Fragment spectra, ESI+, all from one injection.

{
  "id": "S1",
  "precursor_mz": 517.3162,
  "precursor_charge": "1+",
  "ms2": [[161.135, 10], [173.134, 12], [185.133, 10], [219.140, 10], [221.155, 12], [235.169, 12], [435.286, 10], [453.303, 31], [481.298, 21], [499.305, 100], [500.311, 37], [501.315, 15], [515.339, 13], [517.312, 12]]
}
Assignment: Likely formula C30H44O7 ([M+H]+, ion C30H45O7+). Estimated probability 0.95. Retention time: 5.2 min.
Peaks: 173.134: C13H17+ | 185.133: C14H17+ | 219.140: C14H19O2+ | 221.155: C14H21O2+ | 235.169: C15H23O2+ | 453.303: C29H41O4+ (CH2O2 + H2O lost) | 481.298: C30H41O5+ (2 H2O lost) | 499.305: C30H43O6+ (H2O lost) | 517.312: C30H45O7+ precursor

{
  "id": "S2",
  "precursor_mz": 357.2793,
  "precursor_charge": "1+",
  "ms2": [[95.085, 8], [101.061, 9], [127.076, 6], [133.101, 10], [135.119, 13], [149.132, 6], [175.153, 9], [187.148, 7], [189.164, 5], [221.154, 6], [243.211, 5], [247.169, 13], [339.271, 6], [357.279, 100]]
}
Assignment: Ion formula C24H37O2+; adduct and structure open. Estimated probability 1.00. Retention time: 5.5 min.
Peaks: 95.085: C7H11+ | 101.061: C5H9O2+ | 127.076: C7H11O2+ | 133.101: C10H13+ | 149.132: C11H17+ | 187.148: C14H19+ | 189.164: C14H21+ | 221.154: C14H21O2+ | 243.211: C18H27+ | 247.169: C16H23O2+ | 339.271: C24H35O+ (H2O lost) | 357.279: C24H37O2+ precursor
Chance of each structure: chola-4,6-dien-24-oic acid, CC(CCC(=O)O)C1CCC2C3C=CC4=CCCCC4(C)C3CCC12C as [M+H]+ (8%) | CC(CCC(=O)O)C1CCC2C3CCC4CC(O)CCC4(C)C3C(O)CC12C as [M+H-2H2O]+ (5%) | CC(CCC(=O)O)C1CCC2C3C(O)CC4C=CCCC4(C)C3CCC12C as [M+H-H2O]+ (3%) | not listed (84%)

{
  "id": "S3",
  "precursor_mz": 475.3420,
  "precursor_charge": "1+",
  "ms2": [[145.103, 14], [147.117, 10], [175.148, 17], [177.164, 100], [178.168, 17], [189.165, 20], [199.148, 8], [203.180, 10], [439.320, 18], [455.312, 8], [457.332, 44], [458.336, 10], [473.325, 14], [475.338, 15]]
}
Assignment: Ion formula C29H47O5+; adduct and structure open. Estimated probability 1.00. Retention time: 5.2 min.
Peaks: 145.103: C11H13+ | 147.117: C11H15+ | 175.148: C13H19+ | 177.164: C13H21+ | 189.165: C14H21+ | 199.148: C15H19+ | 203.180: C15H23+ | 439.320: C29H43O3+ (2 H2O lost) | 457.332: C29H45O4+ (H2O lost) | 475.338: C29H47O5+ precursor

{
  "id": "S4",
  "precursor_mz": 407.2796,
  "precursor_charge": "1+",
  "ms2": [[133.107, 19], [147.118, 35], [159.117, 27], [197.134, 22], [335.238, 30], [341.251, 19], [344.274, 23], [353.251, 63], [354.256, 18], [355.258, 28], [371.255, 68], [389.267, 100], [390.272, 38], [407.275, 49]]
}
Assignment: Likely formula C24H38O5 ([M+H]+, ion C24H39O5+). Estimated probability 0.91. Retention time: 5.5 min.
Peaks: 147.118: C11H15+ | 159.117: C12H15+ | 197.134: C15H17+ | 335.238: C24H31O+ (H8O4 lost) | 341.251: C23H33O2+ (CH6O3 lost) | 353.251: C24H33O2+ (3 H2O lost) | 371.255: C24H35O3+ (2 H2O lost) | 389.267: C24H37O4+ (H2O lost)

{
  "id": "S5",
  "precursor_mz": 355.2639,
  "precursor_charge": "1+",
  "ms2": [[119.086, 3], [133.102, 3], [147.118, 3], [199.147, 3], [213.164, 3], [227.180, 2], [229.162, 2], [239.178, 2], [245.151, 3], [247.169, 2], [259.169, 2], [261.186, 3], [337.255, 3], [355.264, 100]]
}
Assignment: Ion formula C24H35O2+; adduct and structure open. Likely class: Steroids and steroid derivatives. May be an in-source fragment. Estimated probability 1.00. Retention time: 5.6 min.
Peaks: 119.086: C9H11+ | 133.102: C10H13+ | 147.118: C11H15+ | 199.147: C15H19+ | 213.164: C16H21+ | 227.180: C17H23+ | 239.178: C18H23+ | 247.169: C16H23O2+ | 259.169: C17H23O2+ (C7H12 lost) | 261.186: C17H25O2+ (C7H10 lost) | 337.255: C24H33O+ (H2O lost) | 355.264: C24H35O2+ precursor

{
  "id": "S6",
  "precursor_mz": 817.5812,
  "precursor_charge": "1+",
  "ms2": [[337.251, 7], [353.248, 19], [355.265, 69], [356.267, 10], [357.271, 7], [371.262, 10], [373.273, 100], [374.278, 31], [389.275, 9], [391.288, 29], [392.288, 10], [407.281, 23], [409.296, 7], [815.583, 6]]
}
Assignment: Ion formula C48H81O10+; adduct and structure open. Likely class: Steroids and steroid derivatives. Estimated probability 1.00. Retention time: 5.1 min.
Peaks: 337.251: C24H33O+ | 353.248: C24H33O2+ | 355.265: C24H35O2+ | 371.262: C24H35O3+ | 373.273: C24H37O3+ | 391.288: C24H39O4+ | 407.281: C24H39O5+ | 409.296: C24H41O5+
Chance of each structure for C24H40O5 [2M+H]+: Muricholic acid, CC(CCC(=O)O)C1CCC2C3C(O)C(O)C4CC(O)CCC4(C)C3CCC12C (14%) | 3a,4b,7a-trihydroxy-5b-cholanoic acid, CC(CCC(=O)O)C1CCC2C3C(O)CC4C(O)C(O)CCC4(C)C3CCC12C (3%) | not listed (83%)

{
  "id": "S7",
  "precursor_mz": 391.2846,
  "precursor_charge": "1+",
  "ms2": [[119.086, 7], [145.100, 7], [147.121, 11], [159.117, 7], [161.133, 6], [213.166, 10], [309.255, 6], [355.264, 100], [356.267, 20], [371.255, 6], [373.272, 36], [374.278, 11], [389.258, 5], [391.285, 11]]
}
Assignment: Ion formula C24H39O4+; adduct and structure open. Estimated probability 1.00. Retention time: 5.6 min.
Peaks: 119.086: C9H11+ | 145.100: C11H13+ | 159.117: C12H15+ | 161.133: C12H17+ | 213.166: C16H21+ | 355.264: C24H35O2+ (2 H2O lost) | 373.272: C24H37O3+ (H2O lost) | 391.285: C24H39O4+ precursor

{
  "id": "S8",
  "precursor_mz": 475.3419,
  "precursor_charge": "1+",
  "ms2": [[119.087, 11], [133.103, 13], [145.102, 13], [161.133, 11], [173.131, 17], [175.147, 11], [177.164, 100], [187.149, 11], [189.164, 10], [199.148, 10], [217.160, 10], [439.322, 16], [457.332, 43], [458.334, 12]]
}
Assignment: Ion formula C29H47O5+; adduct and structure open. Estimated probability 1.00. Retention time: 5.2 min.
Peaks: 119.087: C9H11+ | 145.102: C11H13+ | 161.133: C12H17+ | 173.131: C13H17+ | 175.147: C13H19+ | 177.164: C13H21+ | 187.149: C14H19+ | 189.164: C14H21+ | 199.148: C15H19+ | 217.160: C15H21O+ | 439.322: C29H43O3+ (2 H2O lost) | 457.332: C29H45O4+ (H2O lost)

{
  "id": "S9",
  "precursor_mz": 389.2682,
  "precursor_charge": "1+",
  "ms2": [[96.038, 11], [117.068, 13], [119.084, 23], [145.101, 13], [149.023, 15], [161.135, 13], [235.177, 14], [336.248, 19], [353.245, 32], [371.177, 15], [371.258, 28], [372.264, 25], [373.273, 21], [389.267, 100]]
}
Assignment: Ion formula C24H37O4+; adduct and structure open. Estimated probability 0.97. Retention time: 5.5 min.
Peaks: 119.084: C9H11+ | 145.101: C11H13+ | 149.023: C8H5O3+ | 353.245: C24H33O2+ (2 H2O lost) | 371.258: C24H35O3+ (H2O lost) | 389.267: C24H37O4+ precursor
Chance of each structure for C24H36O4 [M+H]+: 3,12-Diketocholanic acid, CC(CCC(=O)O)C1CCC2C3CCC4CC(=O)CCC4(C)C3CC(=O)C12C (10%) | not listed (90%)

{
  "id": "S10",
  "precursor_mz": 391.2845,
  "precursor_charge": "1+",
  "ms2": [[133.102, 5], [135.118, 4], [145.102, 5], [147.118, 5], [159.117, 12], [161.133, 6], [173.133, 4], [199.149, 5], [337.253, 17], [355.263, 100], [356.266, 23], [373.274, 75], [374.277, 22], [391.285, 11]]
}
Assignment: Ion formula C24H39O4+; adduct and structure open. Estimated probability 1.00. Retention time: 5.0 min.
Peaks: 133.102: C10H13+ | 135.118: C10H15+ | 145.102: C11H13+ | 147.118: C11H15+ | 159.117: C12H15+ | 161.133: C12H17+ | 173.133: C13H17+ | 199.149: C15H19+ | 337.253: C24H33O+ (3 H2O lost) | 355.263: C24H35O2+ (2 H2O lost) | 373.274: C24H37O3+ (H2O lost) | 391.285: C24H39O4+ precursor

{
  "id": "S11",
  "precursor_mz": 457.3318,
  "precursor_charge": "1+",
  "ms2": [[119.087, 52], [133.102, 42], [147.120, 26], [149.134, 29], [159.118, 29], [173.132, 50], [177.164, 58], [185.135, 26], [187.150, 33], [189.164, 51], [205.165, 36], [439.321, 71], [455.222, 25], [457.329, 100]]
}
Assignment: Ion formula C29H45O4+; adduct and structure open. Estimated probability 0.97. Retention time: 5.2 min.
Peaks: 133.102: C10H13+ | 159.118: C12H15+ | 173.132: C13H17+ | 177.164: C13H21+ | 187.150: C14H19+ | 189.164: C14H21+ | 439.321: C29H43O3+ (H2O lost) | 457.329: C29H45O4+ precursor

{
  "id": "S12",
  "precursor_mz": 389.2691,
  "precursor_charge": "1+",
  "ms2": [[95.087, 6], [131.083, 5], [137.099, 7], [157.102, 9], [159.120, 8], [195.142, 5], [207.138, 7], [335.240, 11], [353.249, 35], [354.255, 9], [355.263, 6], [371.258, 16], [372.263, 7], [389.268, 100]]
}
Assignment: Ion formula C24H37O4+; adduct and structure open. Estimated probability 1.00. Retention time: 5.5 min.
Peaks: 95.087: C7H11+ | 157.102: C12H13+ | 207.138: C13H19O2+ | 335.240: C24H31O+ (3 H2O lost) | 353.249: C24H33O2+ (2 H2O lost) | 371.258: C24H35O3+ (H2O lost) | 389.268: C24H37O4+ precursor
Chance of each structure: 3,12-Diketocholanic acid, CC(CCC(=O)O)C1CCC2C3CCC4CC(=O)CCC4(C)C3CC(=O)C12C as [M+H]+ (10%) | CC(CCC(=O)O)C1CCC2C3C(O)C(O)C4CC(O)CCC4(C)C3CC(O)C12C as [M+H-2H2O]+ (3%) | not listed (87%)

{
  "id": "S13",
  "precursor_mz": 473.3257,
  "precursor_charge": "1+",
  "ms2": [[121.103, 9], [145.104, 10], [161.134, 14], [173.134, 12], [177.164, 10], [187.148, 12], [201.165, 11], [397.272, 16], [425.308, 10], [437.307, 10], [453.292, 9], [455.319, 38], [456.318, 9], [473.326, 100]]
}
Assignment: Ion formula C29H45O5+; adduct and structure open. Estimated probability 1.00. Retention time: 5.3 min.
Peaks: 121.103: C9H13+ | 161.134: C12H17+ | 173.134: C13H17+ | 177.164: C13H21+ | 187.148: C14H19+ | 201.165: C15H21+ | 397.272: C26H37O3+ (C3H8O2 lost) | 425.308: C28H41O3+ (CH4O2 lost) | 437.307: C29H41O3+ (2 H2O lost) | 455.319: C29H43O4+ (H2O lost) | 473.326: C29H45O5+ precursor

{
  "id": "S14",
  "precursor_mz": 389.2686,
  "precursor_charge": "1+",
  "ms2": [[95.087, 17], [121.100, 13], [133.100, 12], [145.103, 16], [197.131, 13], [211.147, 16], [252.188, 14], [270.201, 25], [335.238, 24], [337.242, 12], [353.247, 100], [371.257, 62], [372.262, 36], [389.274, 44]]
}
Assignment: Ion formula C24H37O4+; adduct and structure open. Estimated probability 0.99. Retention time: 4.4 min.
Peaks: 95.087: C7H11+ | 121.100: C9H13+ | 133.100: C10H13+ | 145.103: C11H13+ | 211.147: C16H19+ | 335.238: C24H31O+ (3 H2O lost) | 353.247: C24H33O2+ (2 H2O lost) | 371.257: C24H35O3+ (H2O lost)
Chance of each structure: 3,12-Diketocholanic acid, CC(CCC(=O)O)C1CCC2C3CCC4CC(=O)CCC4(C)C3CC(=O)C12C as [M+H]+ (24%) | 7-Ketodeoxycholic acid, CC(CCC(=O)O)C1CCC2C3C(=O)CC4CC(O)CCC4(C)C3CC(O)C12C as [M+H-H2O]+ (3%) | not listed (73%)

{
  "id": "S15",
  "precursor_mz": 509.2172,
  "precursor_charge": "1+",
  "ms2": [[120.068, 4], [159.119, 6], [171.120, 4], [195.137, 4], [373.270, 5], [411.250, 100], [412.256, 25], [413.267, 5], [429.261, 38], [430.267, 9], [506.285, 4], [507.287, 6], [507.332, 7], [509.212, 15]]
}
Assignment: Likely formula C24H38O8S ([M+Na]+, ion C24H38NaO8S+). Estimated probability 0.93. Retention time: 4.6 min.
Peaks: 373.270: C22H38NaO3+ | 411.250: C24H36NaO4+ (H2O4S lost) | 413.267: C24H38NaO4+ (O4S lost) | 429.261: C24H38NaO5+ (SO3 lost)
Chance of each structure for C24H38O8S [M+Na]+: CC(CCC(=O)O)C1CCC2C3C(O)CC4CC(OS(=O)(=O)O)CCC4(C)C3CC(=O)C12C (in silico) (13%) | CC(CCC(=O)O)C1CCC2C3C(OS(=O)(=O)O)CC4CC(=O)CCC4(C)C3CC(O)C12C (13%) | CC(CCC(=O)O)C1CCC2C3C(=O)CC4CC(O)CCC4(C)C3CC(OS(=O)(=O)O)C12C (in silico) (3%) | not listed (71%)

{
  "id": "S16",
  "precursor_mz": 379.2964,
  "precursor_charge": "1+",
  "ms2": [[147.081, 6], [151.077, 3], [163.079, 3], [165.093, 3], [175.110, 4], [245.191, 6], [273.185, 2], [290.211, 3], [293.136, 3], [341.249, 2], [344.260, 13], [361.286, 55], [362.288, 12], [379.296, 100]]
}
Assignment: Ion formula probably C22H39N2O3+. Estimated probability 0.81. Retention time: 5.0 min.
Peaks: 147.081: C10H11O+ | 151.077: C9H11O2+ | 165.093: C10H13O2+ | 245.191: C17H25O+ | 290.211: C18H28NO2+ (C4H11NO lost) | 344.260: C22H34NO2+ (H2O + NH3 lost) | 361.286: C22H37N2O2+ (H2O lost) | 379.296: C22H39N2O3+ precursor

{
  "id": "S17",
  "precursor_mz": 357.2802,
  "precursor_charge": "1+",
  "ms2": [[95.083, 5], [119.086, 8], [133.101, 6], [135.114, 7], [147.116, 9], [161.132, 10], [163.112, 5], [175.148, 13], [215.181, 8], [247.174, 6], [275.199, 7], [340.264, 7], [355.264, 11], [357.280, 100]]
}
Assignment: Ion formula C24H37O2+; adduct and structure open. Estimated probability 0.96. Retention time: 5.5 min.
Peaks: 119.086: C9H11+ | 133.101: C10H13+ | 147.116: C11H15+ | 161.132: C12H17+ | 163.112: C11H15O+ | 175.148: C13H19+ | 215.181: C16H23+ | 275.199: C18H27O2+ (C6H10 lost) | 357.280: C24H37O2+ precursor

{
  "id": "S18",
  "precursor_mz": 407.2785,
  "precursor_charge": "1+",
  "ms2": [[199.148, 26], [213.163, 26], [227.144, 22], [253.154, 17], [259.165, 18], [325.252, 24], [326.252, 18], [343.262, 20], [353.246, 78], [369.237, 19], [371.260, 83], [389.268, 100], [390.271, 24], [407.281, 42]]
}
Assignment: The ion is best explained as C24H39O5+. Retention time: 4.5 min.
Peaks: 199.148: C15H19+ | 213.163: C16H21+ | 325.252: C23H33O+ (CH6O4 lost) | 343.262: C23H35O2+ (CH2O2 + H2O lost) | 353.246: C24H33O2+ (3 H2O lost) | 371.260: C24H35O3+ (2 H2O lost) | 389.268: C24H37O4+ (H2O lost) | 407.281: C24H39O5+ precursor

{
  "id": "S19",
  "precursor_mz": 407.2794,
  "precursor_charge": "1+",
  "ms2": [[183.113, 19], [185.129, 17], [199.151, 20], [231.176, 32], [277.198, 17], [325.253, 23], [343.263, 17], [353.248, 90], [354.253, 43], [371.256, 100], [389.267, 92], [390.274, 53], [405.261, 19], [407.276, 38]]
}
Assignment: Likely formula C24H38O5 ([M+H]+, ion C24H39O5+). Estimated probability 0.92. Retention time: 4.5 min.
Peaks: 231.176: C16H23O+ | 277.198: C21H25+ | 325.253: C23H33O+ (CH6O4 lost) | 343.263: C23H35O2+ (CH2O2 + H2O lost) | 353.248: C24H33O2+ (3 H2O lost) | 371.256: C24H35O3+ (2 H2O lost) | 389.267: C24H37O4+ (H2O lost) | 407.276: C24H39O5+ precursor
Chance of each structure for C24H38O5 [M+H]+: 7-Ketodeoxycholic acid, CC(CCC(=O)O)C1CCC2C3C(=O)CC4CC(O)CCC4(C)C3CC(O)C12C (13%) | 3alpha,9alpha-Dihydroxy-11-oxo-5beta-cholan-24-oic Acid, CC(CCC(=O)O)C1CCC2C3CCC4CC(O)CCC4(C)C3(O)C(=O)CC12C (12%) | 3alpha,12beta-Dihydroxy-11-oxo-5beta-cholan-24-oic Acid, CC(CCC(=O)O)C1CCC2C3CCC4CC(O)CCC4(C)C3C(=O)C(O)C12C (10%) | CC1CC(=O)C(C)(CCC(=O)O)C2CCC3(C)C(C(C)CCC(=O)O)CCC3C12 (7%) | CC(CCC(=O)O)C1CCC2C3C(=O)C(O)C4CC(O)CCC4(C)C3CCC12C (4%) | not listed (54%)

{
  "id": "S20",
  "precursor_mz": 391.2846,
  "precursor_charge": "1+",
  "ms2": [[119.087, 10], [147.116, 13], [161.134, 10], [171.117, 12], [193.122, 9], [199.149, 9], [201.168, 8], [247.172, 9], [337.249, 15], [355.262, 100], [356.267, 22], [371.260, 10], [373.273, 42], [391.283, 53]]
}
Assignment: Ion formula C24H39O4+; adduct and structure open. Estimated probability 1.00. Retention time: 4.7 min.
Peaks: 119.087: C9H11+ | 147.116: C11H15+ | 161.134: C12H17+ | 171.117: C13H15+ | 193.122: C12H17O2+ | 199.149: C15H19+ | 355.262: C24H35O2+ (2 H2O lost) | 373.273: C24H37O3+ (H2O lost) | 391.283: C24H39O4+ precursor

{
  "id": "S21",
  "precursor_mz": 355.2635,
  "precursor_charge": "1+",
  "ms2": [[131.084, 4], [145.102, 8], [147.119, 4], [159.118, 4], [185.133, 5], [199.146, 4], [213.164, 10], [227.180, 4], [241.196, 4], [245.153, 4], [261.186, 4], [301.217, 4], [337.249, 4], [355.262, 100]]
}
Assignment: Ion formula C24H35O2+; adduct and structure open. May be an in-source fragment. Estimated probability 1.00. Retention time: 4.7 min.
Peaks: 131.084: C10H11+ | 145.102: C11H13+ | 159.118: C12H15+ | 185.133: C14H17+ | 213.164: C16H21+ | 227.180: C17H23+ | 241.196: C18H25+ | 245.153: C16H21O2+ | 261.186: C17H25O2+ (C7H10 lost) | 301.217: C20H29O2+ (C4H6 lost) | 355.262: C24H35O2+ precursor

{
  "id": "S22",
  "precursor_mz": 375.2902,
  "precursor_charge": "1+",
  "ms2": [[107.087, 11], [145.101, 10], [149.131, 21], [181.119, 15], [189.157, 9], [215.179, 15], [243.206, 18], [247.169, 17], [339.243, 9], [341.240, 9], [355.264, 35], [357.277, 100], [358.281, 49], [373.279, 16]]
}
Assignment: Ion formula C24H39O3+; adduct and structure open. Estimated probability 0.99. Retention time: 5.5 min.
Peaks: 107.087: C8H11+ | 145.101: C11H13+ | 215.179: C16H23+ | 247.169: C16H23O2+ | 357.277: C24H37O2+ (H2O lost)

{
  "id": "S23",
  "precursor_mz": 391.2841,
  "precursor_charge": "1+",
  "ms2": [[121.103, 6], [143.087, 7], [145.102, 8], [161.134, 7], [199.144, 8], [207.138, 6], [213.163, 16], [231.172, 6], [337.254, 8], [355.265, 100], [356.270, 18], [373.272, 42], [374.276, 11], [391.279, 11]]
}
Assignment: Ion formula C24H39O4+; adduct and structure open. Estimated probability 1.00. Retention time: 5.6 min.
Peaks: 121.103: C9H13+ | 143.087: C11H11+ | 145.102: C11H13+ | 161.134: C12H17+ | 207.138: C13H19O2+ | 213.163: C16H21+ | 337.254: C24H33O+ (3 H2O lost) | 355.265: C24H35O2+ (2 H2O lost) | 373.272: C24H37O3+ (H2O lost)

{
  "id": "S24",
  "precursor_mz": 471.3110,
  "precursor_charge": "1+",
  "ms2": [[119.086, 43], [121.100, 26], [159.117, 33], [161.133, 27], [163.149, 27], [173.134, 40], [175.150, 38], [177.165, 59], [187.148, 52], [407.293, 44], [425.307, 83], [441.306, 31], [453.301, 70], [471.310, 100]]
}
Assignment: Ion formula C29H43O5+; adduct and structure open. Estimated probability 1.00. Retention time: 5.1 min.
Peaks: 119.086: C9H11+ | 121.100: C9H13+ | 159.117: C12H15+ | 161.133: C12H17+ | 163.149: C12H19+ | 173.134: C13H17+ | 175.150: C13H19+ | 177.165: C13H21+ | 187.148: C14H19+ | 407.293: C28H39O2+ (CH2O2 + H2O lost) | 425.307: C28H41O3+ (CH2O2 lost) | 453.301: C29H41O4+ (H2O lost) | 471.310: C29H43O5+ precursor

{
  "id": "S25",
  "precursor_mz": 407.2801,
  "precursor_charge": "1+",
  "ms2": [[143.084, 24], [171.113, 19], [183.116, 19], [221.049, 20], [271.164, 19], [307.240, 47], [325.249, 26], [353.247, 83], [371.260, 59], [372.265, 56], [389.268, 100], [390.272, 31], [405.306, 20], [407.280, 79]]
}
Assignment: Ion formula C24H39O5+; adduct and structure open. Estimated probability 0.99. Retention time: 5.2 min.
Peaks: 183.116: C14H15+ | 307.240: C23H31+ | 353.247: C24H33O2+ (3 H2O lost) | 371.260: C24H35O3+ (2 H2O lost) | 389.268: C24H37O4+ (H2O lost) | 407.280: C24H39O5+ precursor

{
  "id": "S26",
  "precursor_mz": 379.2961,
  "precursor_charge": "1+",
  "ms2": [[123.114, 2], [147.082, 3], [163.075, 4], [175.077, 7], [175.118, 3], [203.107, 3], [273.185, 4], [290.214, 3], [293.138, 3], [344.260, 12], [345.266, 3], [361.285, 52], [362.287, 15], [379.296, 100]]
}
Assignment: Ion formula probably C22H39N2O3+. Estimated probability 0.81. Retention time: 5.0 min.
Peaks: 147.082: C10H11O+ | 163.075: C10H11O2+ | 175.077: C11H11O2+ | 203.107: C13H15O2+ | 290.214: C18H28NO2+ (C4H11NO lost) | 344.260: C22H34NO2+ (H2O + NH3 lost) | 361.285: C22H37N2O2+ (H2O lost) | 379.296: C22H39N2O3+ precursor

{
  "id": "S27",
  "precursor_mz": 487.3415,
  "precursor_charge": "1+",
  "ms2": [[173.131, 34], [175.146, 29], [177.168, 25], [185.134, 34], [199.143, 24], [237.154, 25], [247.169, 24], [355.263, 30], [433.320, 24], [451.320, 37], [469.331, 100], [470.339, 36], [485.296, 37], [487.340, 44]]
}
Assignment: Ion formula C30H47O5+; adduct and structure open. Estimated probability 0.97. Retention time: 4.9 min.
Peaks: 173.131: C13H17+ | 185.134: C14H17+ | 247.169: C16H23O2+ | 355.263: C24H35O2+ | 451.320: C30H43O3+ (2 H2O lost) | 469.331: C30H45O4+ (H2O lost) | 487.340: C30H47O5+ precursor

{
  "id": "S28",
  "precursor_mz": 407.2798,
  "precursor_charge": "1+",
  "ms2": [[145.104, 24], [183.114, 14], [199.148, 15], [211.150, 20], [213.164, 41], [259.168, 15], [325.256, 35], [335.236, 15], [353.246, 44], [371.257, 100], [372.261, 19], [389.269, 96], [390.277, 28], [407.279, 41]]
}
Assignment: Ion formula C24H39O5+; adduct and structure open. Likely class: Steroids and steroid derivatives. Estimated probability 1.00. Retention time: 4.5 min.
Peaks: 199.148: C15H19+ | 211.150: C16H19+ | 213.164: C16H21+ | 259.168: C17H23O2+ | 325.256: C23H33O+ (CH6O4 lost) | 335.236: C24H31O+ (H8O4 lost) | 353.246: C24H33O2+ (3 H2O lost) | 371.257: C24H35O3+ (2 H2O lost) | 389.269: C24H37O4+ (H2O lost) | 407.279: C24H39O5+ precursor

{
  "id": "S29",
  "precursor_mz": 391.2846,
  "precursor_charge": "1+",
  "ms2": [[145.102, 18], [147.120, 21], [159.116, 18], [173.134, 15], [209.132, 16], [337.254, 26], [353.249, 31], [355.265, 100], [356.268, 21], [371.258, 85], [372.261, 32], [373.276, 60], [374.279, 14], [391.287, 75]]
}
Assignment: Ion formula C24H39O4+; adduct and structure open. Estimated probability 1.00. Retention time: 4.6 min.
Peaks: 145.102: C11H13+ | 159.116: C12H15+ | 173.134: C13H17+ | 209.132: C16H17+ | 337.254: C24H33O+ (3 H2O lost) | 355.265: C24H35O2+ (2 H2O lost) | 373.276: C24H37O3+ (H2O lost) | 391.287: C24H39O4+ precursor

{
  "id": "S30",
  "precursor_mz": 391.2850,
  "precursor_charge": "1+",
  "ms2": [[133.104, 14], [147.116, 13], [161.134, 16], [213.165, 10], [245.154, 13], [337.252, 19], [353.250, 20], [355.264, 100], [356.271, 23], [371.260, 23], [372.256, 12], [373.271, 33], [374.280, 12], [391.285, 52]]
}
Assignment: Ion formula C24H39O4+; adduct and structure open. Likely class: Steroids and steroid derivatives. Estimated probability 1.00. Retention time: 4.6 min.
Peaks: 147.116: C11H15+ | 161.134: C12H17+ | 213.165: C16H21+ | 245.154: C16H21O2+ | 337.252: C24H33O+ (3 H2O lost) | 355.264: C24H35O2+ (2 H2O lost) | 373.271: C24H37O3+ (H2O lost) | 391.285: C24H39O4+ precursor

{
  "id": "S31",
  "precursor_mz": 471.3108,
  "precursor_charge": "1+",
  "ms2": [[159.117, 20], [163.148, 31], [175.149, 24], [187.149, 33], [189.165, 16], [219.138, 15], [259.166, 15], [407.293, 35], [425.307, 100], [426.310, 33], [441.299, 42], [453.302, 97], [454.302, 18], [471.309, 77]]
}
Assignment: Ion formula C29H43O5+; adduct and structure open. Estimated probability 1.00. Retention time: 5.1 min.
Peaks: 159.117: C12H15+ | 163.148: C12H19+ | 175.149: C13H19+ | 187.149: C14H19+ | 189.165: C14H21+ | 219.138: C14H19O2+ | 407.293: C28H39O2+ (CH2O2 + H2O lost) | 425.307: C28H41O3+ (CH2O2 lost) | 441.299: C28H41O4+ (CH2O lost) | 453.302: C29H41O4+ (H2O lost) | 471.309: C29H43O5+ precursor

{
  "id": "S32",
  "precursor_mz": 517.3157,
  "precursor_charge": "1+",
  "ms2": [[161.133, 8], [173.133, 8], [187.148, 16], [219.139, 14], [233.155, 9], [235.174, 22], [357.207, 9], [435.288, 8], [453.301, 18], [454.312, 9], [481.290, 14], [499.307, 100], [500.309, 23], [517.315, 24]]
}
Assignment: Likely formula C30H44O7 ([M+H]+, ion C30H45O7+). Estimated probability 0.93. Retention time: 5.3 min.
Peaks: 161.133: C12H17+ | 173.133: C13H17+ | 187.148: C14H19+ | 219.139: C14H19O2+ | 233.155: C15H21O2+ | 357.207: C22H29O4+ | 435.288: C29H39O3+ (CH6O4 lost) | 453.301: C29H41O4+ (CH2O2 + H2O lost) | 499.307: C30H43O6+ (H2O lost) | 517.315: C30H45O7+ precursor

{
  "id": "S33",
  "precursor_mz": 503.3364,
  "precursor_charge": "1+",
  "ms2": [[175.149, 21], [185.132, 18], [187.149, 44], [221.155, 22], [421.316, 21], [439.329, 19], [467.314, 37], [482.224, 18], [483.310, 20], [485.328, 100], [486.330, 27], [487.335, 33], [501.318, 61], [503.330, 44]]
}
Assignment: Ion formula C30H47O6+; adduct and structure open. Estimated probability 0.94. Retention time: 5.6 min.
Peaks: 175.149: C13H19+ | 185.132: C14H17+ | 187.149: C14H19+ | 221.155: C14H21O2+ | 467.314: C30H43O4+ (2 H2O lost) | 485.328: C30H45O5+ (H2O lost)

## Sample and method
Sample origin: Mus musculus
Acquired on: maXis
Preparation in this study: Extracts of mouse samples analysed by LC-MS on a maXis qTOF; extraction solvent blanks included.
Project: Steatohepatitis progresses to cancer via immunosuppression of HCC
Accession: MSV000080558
